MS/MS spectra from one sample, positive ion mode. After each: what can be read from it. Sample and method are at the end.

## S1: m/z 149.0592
{"peaks": [[65.0391,34,"C5H5+ (loss of C4H4O2)"],[79.0547,34,"C6H7+ (loss of C3H2O2)"],[91.0548,6,"C7H7+ (loss of C2H2O2)"],[93.0336,6,"C6H5O+ (loss of C3H4O)"],[93.0703,42,"C7H9+ (loss of C2O2)"],[103.0544,100,"C8H7+ (loss of CH2O2)"],[107.0492,32,"C7H7O+ (loss of C2H2O)"],[111.0441,7,"C6H7O2+ (loss of C3H2)"],[121.0283,88,"C7H5O2+ (loss of C2H4)"],[121.0393,23],[121.0646,22,"C8H9O+ (loss of CO)"],[131.0486,4,"C9H7O+ (loss of H2O)"],[149.0588,9,"C9H9O2+ (precursor)"]]}
What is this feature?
Composition C9H9O2+; not identified further. Eluted at 5.3 min.

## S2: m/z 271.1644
{"peaks": [[55.0549,9,"C4H7+"],[83.0607,12,"C4H7N2+"],[84.0448,40,"C4H6NO+"],[97.1015,15,"C7H13+"],[101.0710,13,"C4H9N2O+"],[125.0958,31,"C8H13O+"],[129.0658,28,"C5H9N2O2+"],[130.0497,100,"C5H8NO3+"],[142.1224,9,"C8H16NO+"],[147.0762,40,"C5H11N2O3+"],[209.0018,4],[254.1382,8,"C13H20NO4+ (loss of NH3)"],[271.1656,34,"C13H23N2O4+ (precursor)"]]}
Which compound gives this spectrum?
C13H23N2O4+; most likely C13H22N2O4 as [M+H]+. No structure assigned. Class: Carboxylic acids and derivatives. Eluted at 4.0 min.

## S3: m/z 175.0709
{"peaks": [[60.0562,4],[61.0403,71],[69.0339,5,"C4H5O+"],[70.0293,10,"C3H4NO+"],[70.0657,13,"C4H8N+"],[85.0287,34,"C4H5O2+ (loss of C2H6N2O2)"],[97.0287,55,"C5H5O2+ (loss of CH6N2O2)"],[114.0557,3,"C5H8NO2+ (loss of CH3NO2)"],[115.0390,76,"C5H7O3+ (loss of CH4N2O)"],[116.0707,6,"C5H10NO2+ (loss of CHNO2)"],[119.0859,4],[130.0975,3],[133.9301,4],[151.9409,5],[175.0712,100,"C6H11N2O4+ (precursor)"]]}
Best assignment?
Composition C6H11N2O4+; not identified further. Eluted at 4.3 min.
Ranked candidates: [(3R,4S,5R)-3,4-dihydroxy-5-(hydroxymethyl)oxolan-2-yl]urea, NC(=O)NC1OC(CO)C(O)C1O as [M+H-H2O]+, p=0.30 | NC1=NC2OC(CO)C(O)C2O1 as [M+H]+, p=0.17 | NC1=NC2OCC(O)C(O)C2O1 as [M+H]+, p=0.08 | NC1=NC2OCC(O)(CO)C2O1 as [M+H]+, p=0.07 | O=C1NC2OC(CO)C(O)C2N1 as [M+H]+, p=0.03 | not listed, p=0.35

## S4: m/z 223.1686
{"peaks": [[67.0548,35,"C5H7+"],[79.0547,26,"C6H7+"],[81.0701,39,"C6H9+"],[93.0701,82,"C7H9+"],[95.0858,36,"C7H11+"],[107.0857,65,"C8H11+"],[109.1013,34,"C8H13+"],[121.1012,49,"C9H13+"],[131.0860,21],[135.0801,32,"C9H11O+ (loss of C5H12O)"],[149.0960,32,"C10H13O+ (loss of C4H10O)"],[153.0904,13,"C9H13O2+ (loss of C5H10)"],[163.1476,100,"C12H19+ (loss of C2H4O2)"],[177.1638,13,"C13H21+ (loss of CH2O2)"],[187.1481,27,"C14H19+ (loss of 2 H2O)"],[205.1582,40,"C14H21O+ (loss of H2O)"],[210.9459,12],[223.1682,41,"C14H23O2+ (precursor)"]]}
What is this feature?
Composition C14H23O2+; not identified further. Eluted at 3.9 min.

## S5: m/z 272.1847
{"peaks": [[60.0814,5,"C3H10N+"],[85.0288,100,"C4H5O2+"],[111.0805,9,"C7H11O+"],[129.0908,5,"C7H13O2+"],[213.1116,25,"C11H17O4+ (loss of C3H9N)"],[272.1851,53,"C14H26NO4+ (precursor)"]]}
Identity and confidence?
acylcarnitine; CAR 7:1; C14H25NO4; [M+H]+. The chain is known only by its carbons and double bonds. Eluted at 3.9 min.

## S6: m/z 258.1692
{"peaks": [[85.0289,100,"C4H5O2+"],[97.0650,10,"C6H9O+"],[116.9856,6],[199.0959,29,"C10H15O4+ (loss of C3H9N)"],[258.1696,48,"C13H24NO4+ (precursor)"]]}
Identity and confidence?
Lipid: CAR 6:1 (C13H23NO4, [M+H]+). Eluted at 4.5 min.

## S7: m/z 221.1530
{"peaks": [[79.0545,9,"C6H7+"],[81.0707,8,"C6H9+"],[91.0546,31,"C7H7+"],[93.0703,11,"C7H9+"],[105.0700,71,"C8H9+"],[109.0652,6,"C7H9O+"],[119.0855,59,"C9H11+"],[121.1017,5,"C9H13+"],[133.1012,11,"C10H13+ (loss of C4H8O2)"],[147.0806,10,"C10H11O+ (loss of C4H10O)"],[151.0753,10,"C9H11O2+ (loss of C5H10)"],[159.1188,5],[161.0965,6,"C11H13O+ (loss of C3H8O)"],[161.1322,100,"C12H17+ (loss of C2H4O2)"],[175.1470,12],[185.1326,9,"C14H17+ (loss of 2 H2O)"],[203.1427,7,"C14H19O+ (loss of H2O)"],[221.1540,34,"C14H21O2+ (precursor)"]]}
Which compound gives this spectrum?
Level 3: related to the [M+H-H2O]+ ion of Dihydrojasmonic Acid, CCCCCC1C(=O)CCC1CC(=O)O, with +C2H2 (+26.0157 Da). That gives C14H21O2+. Probably C2H2 more (two carbons and a double bond); the site is not known. The link is tentative. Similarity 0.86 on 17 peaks. Eluted at 4.3 min.

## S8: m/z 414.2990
{"peaks": [[76.0398,24,"C2H6NO2+"],[81.0703,13,"C6H9+"],[95.0859,10,"C7H11+"],[107.0857,11,"C8H11+"],[119.0856,9,"C9H11+"],[121.1010,11,"C9H13+"],[133.1009,11,"C10H13+"],[135.1167,12,"C10H15+"],[147.1163,12,"C11H15+"],[158.0811,14,"C7H12NO3+"],[159.1165,9,"C12H15+"],[161.1321,11,"C12H17+"],[175.1478,11,"C13H19+"],[201.1633,17,"C15H21+"],[215.1790,15,"C16H23+"],[321.2565,18],[339.2674,28,"C24H35O+ (loss of C2H5NO2)"],[414.2993,100,"C26H40NO3+ (precursor)"]]}
Annotation?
Composition C26H40NO3+; not identified further. Class: Steroids and steroid derivatives. Eluted at 4.0 min.

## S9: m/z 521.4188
{"peaks": [[55.0550,36,"C4H7+"],[67.0548,18,"C5H7+"],[69.0703,24,"C5H9+"],[81.0706,34,"C6H9+"],[83.0496,29,"C5H7O+"],[83.0859,22,"C6H11+"],[95.0859,35,"C7H11+"],[97.1014,21,"C7H13+"],[101.0600,73,"C5H9O2+"],[111.0442,47,"C6H7O2+"],[119.0855,20,"C9H11+"],[129.0548,43,"C6H9O3+"],[147.0648,18,"C6H11O4+"],[206.9632,20],[223.1687,19,"C14H23O2+"],[375.3622,20,"C26H47O+"],[503.4092,29,"C32H55O4+ (loss of H2O)"],[521.4193,100,"C32H57O5+ (precursor)"]]}
What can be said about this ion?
Tentative composition C32H57O5+. Eluted at 4.0 min.

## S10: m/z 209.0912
{"peaks": [[74.0242,16,"C2H4NO2+"],[94.0654,100,"C6H8N+"],[99.0080,11,"C4H3O3+"],[104.0494,6,"C7H6N+"],[118.0652,14,"C8H8N+ (loss of C2H5NO3)"],[120.0443,26,"C7H6NO+ (loss of C3H7NO2)"],[132.0439,5,"C8H6NO+ (loss of C2H7NO2)"],[136.0755,44,"C8H10NO+ (loss of C2H3NO2)"],[146.0597,62,"C9H8NO+ (loss of CH5NO2)"],[150.0546,28,"C8H8NO2+ (loss of C2H5NO)"],[163.0860,10,"C9H11N2O+ (loss of CH2O2)"],[164.0698,6],[174.0545,32,"C10H8NO2+ (loss of H2O + NH3)"],[192.0650,43,"C10H10NO3+ (loss of NH3)"]]}
Annotation?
Level 2: Kynurenine | C10H12N2O3 | [M+H]+ | Nc1ccccc1C(=O)CC(N)C(=O)O. (Organic oxygen compounds / Organooxygen compounds). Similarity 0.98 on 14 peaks. Eluted at 5.4 min.

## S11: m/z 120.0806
{"peaks": [[91.0546,5,"C7H7+ (loss of CH3N)"],[93.0702,13,"C7H9+ (loss of HCN)"],[103.0544,55,"C8H7+ (loss of NH3)"],[120.0808,100,"C8H10N+ (precursor)"]]}
Identity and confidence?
Composition C8H10N+; not identified further. Class: Organonitrogen compounds. Eluted at 5.3 min.

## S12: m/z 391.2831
{"peaks": [[57.0707,7,"C4H9+"],[67.0547,19,"C5H7+"],[69.0705,7,"C5H9+"],[71.0861,14,"C5H11+"],[81.0703,30,"C6H9+"],[95.0859,27,"C7H11+"],[109.1011,20,"C8H13+"],[133.1013,8,"C10H13+"],[149.0232,100,"C8H5O3+"],[161.1321,8,"C12H17+"],[167.0338,8,"C8H7O4+"],[173.1327,7,"C13H17+"],[313.2521,7,"C22H33O+ (loss of C2H6O3)"],[331.2622,25,"C22H35O2+ (loss of C2H4O2)"],[345.2783,17,"C23H37O2+ (loss of CH2O2)"],[355.2628,28,"C24H35O2+ (loss of 2 H2O)"],[373.2710,24],[391.2836,38,"C24H39O4+ (precursor)"]]}
What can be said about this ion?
Composition C24H39O4+; not identified further. Eluted at 3.9 min.

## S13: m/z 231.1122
{"peaks": [[185.1070,67,"C12H13N2+ (loss of CH2O2)"],[231.1125,100,"C13H15N2O2+ (precursor)"]]}
Which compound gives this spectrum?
C13H15N2O2+; most likely C13H14N2O2 as [M+H]+. No structure assigned. Eluted at 4.3 min.
Ranked candidates for C13H14N2O2 [M+H]+: 2-[(2-cyanophenyl)methyl]pyrrolidine-2-carboxylic acid, N#Cc1ccccc1CC1(C(=O)O)CCCN1, p=0.05 | 2-[(4-cyanophenyl)methyl]pyrrolidine-2-carboxylic acid, N#Cc1ccc(CC2(C(=O)O)CCCN2)cc1, p=0.04 | 4-[(2-cyanophenyl)methyl]pyrrolidine-2-carboxylic acid, N#Cc1ccccc1CC1CNC(C(=O)O)C1, p=0.03 | not listed, p=0.88

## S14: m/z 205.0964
{"peaks": [[118.0652,12,"C8H8N+ (loss of C3H5NO2)"],[132.0807,6,"C9H10N+ (loss of C2H3NO2)"],[144.0805,15,"C10H10N+ (loss of CH3NO2)"],[146.0597,80,"C9H8NO+ (loss of C2H5NO)"],[159.0914,9,"C10H11N2+ (loss of CH2O2)"],[170.0598,5,"C11H8NO+ (loss of H2O + NH3)"],[188.0702,100,"C11H10NO2+ (loss of NH3)"]]}
Best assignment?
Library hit: Tryptophan; C11H12N2O2; [M+H]+; NC(Cc1c[nH]c2ccccc12)C(=O)O. Ambiguous: O=C(O)CNCc1c[nH]c2ccccc12 fits too. Compound class: Indoles and derivatives. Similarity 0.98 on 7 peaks. Eluted at 5.3 min.

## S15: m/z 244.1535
{"peaks": [[83.0497,11,"C5H7O+"],[85.0288,100,"C4H5O2+"],[185.0802,24,"C9H13O4+ (loss of C3H9N)"],[244.1539,19,"C12H22NO4+ (precursor)"]]}
Identity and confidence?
CAR 5:1, C12H22NO4, [M]+ (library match). Class: acylcarnitine. Eluted at 5.0 min.

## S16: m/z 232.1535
{"peaks": [[60.0814,9,"C3H10N+"],[85.0288,100,"C4H5O2+"],[173.0806,16,"C8H13O4+ (loss of C3H9N)"],[232.1539,36,"C11H22NO4+ (precursor)"]]}
What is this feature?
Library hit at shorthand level: CAR 4:0 | C11H22NO4 | [M]+. (acylcarnitine). Eluted at 5.1 min.

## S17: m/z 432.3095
{"peaks": [[76.0399,16,"C2H6NO2+"],[81.0702,8,"C6H9+"],[95.0856,9,"C7H11+"],[107.0856,10,"C8H11+"],[121.1008,9,"C9H13+"],[133.1009,8,"C10H13+"],[135.1166,11,"C10H15+"],[147.1164,9,"C11H15+"],[158.0807,13,"C7H12NO3+"],[159.1164,9,"C12H15+"],[161.1320,11,"C12H17+"],[175.1480,10,"C13H19+"],[201.1637,10,"C15H21+"],[215.1780,9],[321.2568,18,"C24H33+"],[339.2671,21,"C24H35O+ (loss of C2H7NO3)"],[414.2992,100,"C26H40NO3+ (loss of H2O)"],[432.3087,14,"C26H42NO4+ (precursor)"]]}
What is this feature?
C26H43NO5, seen as [M+H-H2O]+. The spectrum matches Glycoursodeoxycholic acid, N(CC(=O)O)C(=O)CCC(C)C1CCC2C3C(O)CC4CC(O)CCC4(C)C3CCC12C (MSI level 2). Compound class: Lipids and lipid-like molecules > Steroids and steroid derivatives. Eluted at 4.0 min.

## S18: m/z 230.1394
{"peaks": [[57.0705,1,"C4H9+"],[74.0677,1],[82.0657,3,"C5H8N+"],[107.0605,2,"C6H7N2+"],[124.0869,12,"C6H10N3+"],[138.0748,1],[148.0865,2,"C8H10N3+ (loss of C4H6N2)"],[149.0821,2,"C7H9N4+ (loss of C5H7N)"],[189.1130,4,"C10H13N4+ (loss of C2H3N)"],[210.8078,2],[230.1396,100,"C12H16N5+ (precursor)"]]}
Identity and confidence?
Composition C12H16N5+; not identified further. Class: Diazines. Eluted at 4.4 min.

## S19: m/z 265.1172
{"peaks": [[84.0449,26,"C4H6NO+"],[91.0548,15,"C7H7+ benzyl/tropylium"],[129.0653,10,"C5H9N2O2+"],[130.0498,100,"C5H8NO3+"],[136.0757,13,"C8H10NO+"],[147.0762,10,"C5H11N2O3+"]]}
What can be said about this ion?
Putatively Phenylacetylglutamine (C13H16N2O4, [M+H]+): N=C(O)CCC(N=C(O)Cc1ccccc1)C(=O)O. Compound class: Organic acids and derivatives / Carboxylic acids and derivatives. Eluted at 4.8 min.

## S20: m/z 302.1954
{"peaks": [[81.0703,7,"C6H9+"],[102.0916,100,"C5H12NO+"],[123.1168,28,"C9H15+"],[302.1956,70,"C15H28NO5+ (precursor)"]]}
Which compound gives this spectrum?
C15H28NO5+; most likely C15H27NO5 as [M+H]+. No structure assigned. Eluted at 4.5 min.
Ranked candidates for C15H27NO5 [M+H]+: CC1(C)CC(OC(=O)CCC(=O)O)CC(C)(C)N1CCO, p=0.60 | CC1(C)CC(O)CC(C)(C)N1CCOC(=O)CCC(=O)O, p=0.05 | CCON1C(C)(C)CC(OC(=O)CCC(=O)O)CC1(C)C, p=0.04 | CC(O)N1C(C)(C)CC(OC(=O)CCC(=O)O)CC1(C)C, p=0.03 | not listed, p=0.28

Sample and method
Sample origin: Homo sapiens
MS platform: Q-Exactive HF
Run details: treatment: after mindfulness training; time: after training
Dataset: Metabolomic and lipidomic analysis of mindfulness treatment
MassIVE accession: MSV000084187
